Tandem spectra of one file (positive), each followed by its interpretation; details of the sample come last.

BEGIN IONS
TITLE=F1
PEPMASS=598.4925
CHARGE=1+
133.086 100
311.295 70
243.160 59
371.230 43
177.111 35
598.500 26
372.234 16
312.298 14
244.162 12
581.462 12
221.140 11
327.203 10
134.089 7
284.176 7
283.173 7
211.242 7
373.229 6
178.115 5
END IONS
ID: Ion C31H68NO9+, likely [M+NH4]+ of C31H64O9; structure open. Estimated probability 0.95. Elutes at 9.9 min.
Possible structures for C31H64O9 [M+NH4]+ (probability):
- CCCCCCCCCCCCCCCOCCOCCOCCOCCOCCOCCOCCOCCO, p=39%
- CC(C)CCCC(C)CCCC(C)CCOCCOCCOCCOCCOCCOCCOCCOCCO, p=5%
- other, p=56%
Assigned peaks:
- 581.462 C31H65O9+ loss of NH3
- 371.230 C16H35O9+
- 327.203 C14H31O8+
- 311.295 C20H39O2+
- 283.173 C12H27O7+
- 243.160 C13H23O4+
- 211.242 C15H31+

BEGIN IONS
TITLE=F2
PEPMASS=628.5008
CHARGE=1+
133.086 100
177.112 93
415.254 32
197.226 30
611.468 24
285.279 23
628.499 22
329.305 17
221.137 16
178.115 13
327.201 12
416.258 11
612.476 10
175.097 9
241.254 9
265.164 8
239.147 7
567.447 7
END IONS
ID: Ion C32H70NO10+, likely [M+NH4]+ of C32H66O10; structure open. Likely class: Organooxygen compounds. Estimated probability 0.99. Elutes at 9.5 min.
Possible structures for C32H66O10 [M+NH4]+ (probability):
- CCCCCCCCCCCCCCOCCOCCOCCOCCOCCOCCOCCOCCOCCO, p=49%
- other, p=51%
Assigned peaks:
- 628.499 C32H70NO10+ precursor
- 611.468 C32H67O10+ loss of NH3
- 567.447 C30H63O9+ loss of C2H7NO
- 415.254 C18H39O10+
- 329.305 C20H41O3+
- 327.201 C14H31O8+
- 285.279 C18H37O2+
- 265.164 C12H25O6+
- 241.254 C16H33O+
- 239.147 C10H23O6+
- 221.137 C10H21O5+
- 197.226 C14H29+
- 175.097 C8H15O4+

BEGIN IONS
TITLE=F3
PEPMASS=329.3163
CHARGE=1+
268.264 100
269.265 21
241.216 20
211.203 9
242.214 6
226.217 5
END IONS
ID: Ion C19H41N2O2+, likely [M+H]+ of C19H40N2O2; structure open. Estimated probability 0.91. Elutes at 7.0 min.
Possible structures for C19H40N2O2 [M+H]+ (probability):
- N,N-dimethyl-3-(tetradecanoylamino)propan-1-amine oxide, CCCCCCCCCCCCCC(=O)NCCC[N+](C)(C)[O-], p=48%
- other, p=52%
Assigned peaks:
- 268.264 C17H34NO+ loss of C2H7NO
- 242.214 C14H28NO2+ loss of C5H13N
- 241.216 C15H29O2+ loss of C4H12N2
- 226.217 C14H28NO+ loss of C5H13NO

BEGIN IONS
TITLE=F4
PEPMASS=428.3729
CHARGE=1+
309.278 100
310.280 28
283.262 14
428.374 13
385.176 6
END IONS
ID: The ion is C25H50NO4+. Estimated probability 0.99. Elutes at 8.3 min.
Assigned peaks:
- 428.374 C25H50NO4+ precursor
- 309.278 C20H37O2+ loss of C5H13NO2
- 283.262 C18H35O2+ loss of C7H15NO2

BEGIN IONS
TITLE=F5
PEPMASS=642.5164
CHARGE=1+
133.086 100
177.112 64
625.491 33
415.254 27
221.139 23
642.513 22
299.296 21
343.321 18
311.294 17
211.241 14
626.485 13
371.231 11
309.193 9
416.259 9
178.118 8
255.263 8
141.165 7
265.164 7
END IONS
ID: Ion C33H72NO10+, likely [M+NH4]+ of C33H68O10; structure open. Likely class: Organooxygen compounds. Estimated probability 0.98. Elutes at 9.9 min.
Possible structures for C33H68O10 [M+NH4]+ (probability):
- CCCCCCCCCCCCCCCOCCOCCOCCOCCOCCOCCOCCOCCOCCO, p=45%
- other, p=55%
Assigned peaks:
- 642.513 C33H72NO10+ precursor
- 626.485 C32H68NO10+ loss of CH4
- 625.491 C33H69O10+ loss of NH3
- 415.254 C18H39O10+
- 371.231 C16H35O9+
- 343.321 C21H43O3+
- 311.294 C20H39O2+
- 299.296 C19H39O2+
- 265.164 C12H25O6+
- 221.139 C10H21O5+
- 211.241 C15H31+
- 141.165 C10H21+

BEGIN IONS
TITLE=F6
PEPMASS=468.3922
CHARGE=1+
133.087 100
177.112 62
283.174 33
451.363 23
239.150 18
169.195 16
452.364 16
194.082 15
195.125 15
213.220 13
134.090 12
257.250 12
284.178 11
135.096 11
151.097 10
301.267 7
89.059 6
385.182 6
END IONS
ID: Ion C24H54NO7+, likely [M+NH4]+ of C24H50O7; structure open. Likely class: Organooxygen compounds. Estimated probability 0.91. Elutes at 8.7 min.
Possible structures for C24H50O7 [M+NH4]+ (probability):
- Hexaethylene glycol monododecyl ether, CCCCCCCCCCCCOCCOCCOCCOCCOCCOCCO, p=30%
- CCCCCCCCCCC(C)OCCOCCOCCOCCOCCOCCO (in silico), p=7%
- CC(C)CC(C)CC(CC(C)C)OCCOCCOCCOCCOCCOCCO, p=7%
- other, p=56%
Assigned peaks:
- 451.363 C24H51O7+ loss of NH3
- 283.174 C12H27O7+ loss of C12H27N
- 257.250 C16H33O2+
- 239.150 C10H23O6+
- 213.220 C14H29O+
- 169.195 C12H25+
- 151.097 C6H15O4+

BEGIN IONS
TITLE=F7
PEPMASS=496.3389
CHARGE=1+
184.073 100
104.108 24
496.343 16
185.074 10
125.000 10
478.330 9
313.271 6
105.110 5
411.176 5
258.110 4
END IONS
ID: Fragments are those of a lysophosphatidylcholine. Mass fits LPC 16:0, C24H50NO7P, as [M+H]+. Elutes at 7.8 min.
Assigned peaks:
- 496.343 C24H51NO7P+ precursor
- 478.330 C24H49NO6P+ loss of H2O
- 313.271 C19H37O3+ loss of C5H14NO4P
- 184.073 C5H15NO4P+
- 125.000 C2H6O4P+
- 104.108 C5H14NO+

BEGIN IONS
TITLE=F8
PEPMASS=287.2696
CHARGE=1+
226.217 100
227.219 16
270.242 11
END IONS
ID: Ion C16H35N2O2+, likely [M+H]+ of C16H34N2O2; structure open. Estimated probability 0.99. Elutes at 6.0 min.
Possible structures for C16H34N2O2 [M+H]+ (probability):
- N-[2-(2-hydroxyethylamino)ethyl]dodecanamide, CCCCCCCCCCCC(=O)NCCNCCO, p=47%
- N-(2-aminoethyl)-N-(2-hydroxyethyl)dodecanamide, CCCCCCCCCCCC(=O)N(CCN)CCO, p=5%
- other, p=48%
Assigned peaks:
- 270.242 C16H32NO2+ loss of NH3
- 226.217 C14H28NO+ loss of C2H7NO

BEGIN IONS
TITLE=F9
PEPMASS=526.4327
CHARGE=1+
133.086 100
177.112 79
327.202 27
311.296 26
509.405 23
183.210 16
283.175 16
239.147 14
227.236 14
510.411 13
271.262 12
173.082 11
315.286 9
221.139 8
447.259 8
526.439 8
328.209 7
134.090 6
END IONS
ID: Ion C27H60NO8+, likely [M+NH4]+ of C27H56O8; structure open. Estimated probability 0.97. Elutes at 9.1 min.
Possible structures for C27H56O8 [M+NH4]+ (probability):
- CCCCCCCCCCCCCOCCOCCOCCOCCOCCOCCOCCO, p=23%
- CC(C)CCCCCCCCCCOCCOCCOCCOCCOCCOCCOCCO, p=15%
- other, p=62%
Assigned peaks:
- 509.405 C27H57O8+ loss of NH3
- 327.202 C14H31O8+ loss of C13H29N
- 283.175 C12H27O7+
- 271.262 C17H35O2+
- 239.147 C10H23O6+
- 227.236 C15H31O+
- 183.210 C13H27+
- 173.082 C8H13O4+

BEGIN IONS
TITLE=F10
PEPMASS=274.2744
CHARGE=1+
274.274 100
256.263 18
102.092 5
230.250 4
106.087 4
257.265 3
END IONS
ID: Ion C16H36NO2+, likely [M+H]+ of C16H35NO2; structure open. Estimated probability 0.93. Elutes at 6.2 min.
Possible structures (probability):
- Lauryldiethanolamine, CCCCCCCCCCCCN(CCO)CCO as [M+H]+, p=37%
- Palmitic acid, CCCCCCCCCCCCCCCC(=O)O as [M+NH4]+, p=7%
- other, p=56%
Assigned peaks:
- 274.274 C16H36NO2+ precursor
- 256.263 C16H34NO+ loss of H2O
- 230.250 C14H32NO+ loss of C2H4O
- 106.087 C4H12NO2+ loss of C12H24
- 102.092 C5H12NO+ loss of C11H24O

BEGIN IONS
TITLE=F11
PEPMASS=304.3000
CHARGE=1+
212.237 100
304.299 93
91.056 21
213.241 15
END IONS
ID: Benzododecinium, CCCCCCCCCCCC[N+](C)(C)Cc1ccccc1 or a close isomer (C21H38N, [M]+). Estimated probability 0.97. Elutes at 7.6 min.
Possible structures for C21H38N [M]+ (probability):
- Benzododecinium, CCCCCCCCCCCC[N+](C)(C)Cc1ccccc1, p=97%
- other, p=3%
Assigned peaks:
- 304.299 C21H38N+ precursor
- 212.237 C14H30N+ loss of C7H8
- 91.056 C7H7+

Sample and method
Study organism: Homo sapiens
MS platform: maXis
Preparation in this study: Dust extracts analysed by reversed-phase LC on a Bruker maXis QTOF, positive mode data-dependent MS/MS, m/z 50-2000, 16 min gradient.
Material: child mattress dust
Health: no asthma
Project: Mattress Dust
Keywords: asthma
MassIVE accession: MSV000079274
